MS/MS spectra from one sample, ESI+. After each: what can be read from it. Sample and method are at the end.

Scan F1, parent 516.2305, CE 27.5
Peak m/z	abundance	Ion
70.0660	0.54	C4H8N+
112.0761	1.00	C6H10NO+
120.0810	0.56	C8H10N+
140.0707	0.63	C7H10NO2+
148.0605	0.02
157.0972	0.23	C7H13N2O2+
166.0863	0.36	C9H12NO2+
240.1342	0.04
249.1082	0.03
268.1292	0.17	C12H18N3O4+
369.1768	0.12
481.1945	0.02
498.2194	0.27	C21H32N5O9+
516.2294	0.03	C21H34N5O10+ precursor
Annotation: C21H34N5O10+; most likely C21H33N5O10 as [M+H]+. No structure assigned. Likely class: Polypeptides. Confidence 0.96.
Ranked candidates for C21H33N5O10 [M+H]+: CC(=O)N1CCCC1C(=O)NC(CCC(N)=O)C(=O)NC(C(=O)NC(CCC(=O)O)C(=O)O)C(C)O (in silico) 0.19; something else 0.81

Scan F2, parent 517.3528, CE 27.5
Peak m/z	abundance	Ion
81.0706	0.09	C6H9+
93.0704	0.04	C7H9+
95.0859	0.07	C7H11+
105.0705	0.06	C8H9+
107.0861	0.12	C8H11+
109.1015	0.03
117.0700	0.04	C9H9+
119.0860	0.05	C9H11+
121.1015	0.04	C9H13+
131.0858	0.05	C10H11+
133.1014	0.07	C10H13+
135.1167	0.05	C10H15+
145.1012	0.17	C11H13+
147.1169	0.22	C11H15+
159.1170	0.15	C12H15+
161.1325	0.86	C12H17+
173.1327	0.09	C13H17+
187.1484	0.03
199.1480	0.06	C15H19+
213.1640	0.03
255.2107	0.92	C19H27+
359.2581	1.00	C23H35O3+
395.2908	0.03
499.3407	0.03
517.3541	0.25	C31H49O6+ precursor
Annotation: The ion is C31H49O6+. Confidence 0.99.

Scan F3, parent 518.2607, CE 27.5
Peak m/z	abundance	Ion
67.0549	0.06	C5H7+
81.0708	0.76	C6H9+
85.0291	0.05	C4H5O2+
93.0705	0.08	C7H9+
95.0860	0.44	C7H11+
105.0187	0.06	C3H5O4+
105.0702	0.23	C8H9+
107.0863	0.06	C8H11+
109.1010	0.06	C8H13+
110.8835	0.04
114.1281	0.08
119.0858	0.42	C9H11+
121.1013	0.05	C9H13+
121.8869	0.04
123.1170	0.21	C9H15+
127.0391	0.07	C6H7O3+
133.1014	0.29	C10H13+
135.1171	0.06	C10H15+
147.1169	0.10	C11H15+
153.0916	0.08	C9H13O2+
161.1324	0.40	C12H17+
173.1330	0.05	C13H17+
180.9741	0.05
189.1637	1.00	C14H21+
217.1591	0.28	C15H21O+
235.1687	0.26
261.2170	0.05
345.9509	0.05
Annotation: C24H40NO11+; most likely C24H36O11 as [M+NH4]+. No structure assigned. Confidence 0.97.

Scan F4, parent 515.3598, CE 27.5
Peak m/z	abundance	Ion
58.0662	0.06	C3H8N+
59.0738	0.03
60.0817	0.40	C3H10N+
69.0706	0.01
84.0815	0.03	C5H10N+
86.0971	0.26	C5H12N+
97.0654	0.07	C6H9O+
114.1282	0.01
119.0733	0.01
134.0603	0.09	C8H8NO+
135.0677	0.01
136.0758	0.02	C8H10NO+
141.1023	0.02	C7H13N2O+
146.0601	0.01
152.1069	0.01
154.1588	0.01
173.1648	0.01
180.1384	0.03	C11H18NO+
182.1553	0.01
190.1229	0.08	C12H16NO+
200.1071	0.01
202.1227	0.11	C13H16NO+
208.1328	0.02	C12H18NO2+
229.1336	0.01
315.2073	0.01
456.2848	0.01
487.3618	0.04
515.3594	1.00	C29H47N4O4+ precursor
Annotation: The ion is C29H47N4O4+. Likely class: Carboxylic acids and derivatives. Confidence 0.97.

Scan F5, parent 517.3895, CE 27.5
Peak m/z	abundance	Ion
67.0550	0.02
81.0705	0.11	C6H9+
83.0864	0.02
95.0862	0.08	C7H11+
105.0704	0.07	C8H9+
107.0859	0.10	C8H11+
109.1017	0.04
119.0858	0.02
121.1014	0.06	C9H13+
131.0859	0.02
133.1014	0.04
135.1173	0.07	C10H15+
145.1016	0.15	C11H13+
147.1171	0.28	C11H15+
149.1327	0.02
159.1169	0.16	C12H15+
161.1325	0.87	C12H17+
173.1326	0.07	C13H17+
185.1320	0.02
199.1479	0.03
255.2107	1.00	C19H27+
275.3450	0.02
341.3797	0.02
359.2580	0.85	C23H35O3+
413.3424	0.07	C28H45O2+
517.3861	0.02	C32H53O5+ precursor
Annotation: Ion formula probably C32H53O5+. Confidence 0.86.

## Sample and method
Organism listed for the study: Selaginella moellendorffii
Mass spectrometer: Q Exactive
Study: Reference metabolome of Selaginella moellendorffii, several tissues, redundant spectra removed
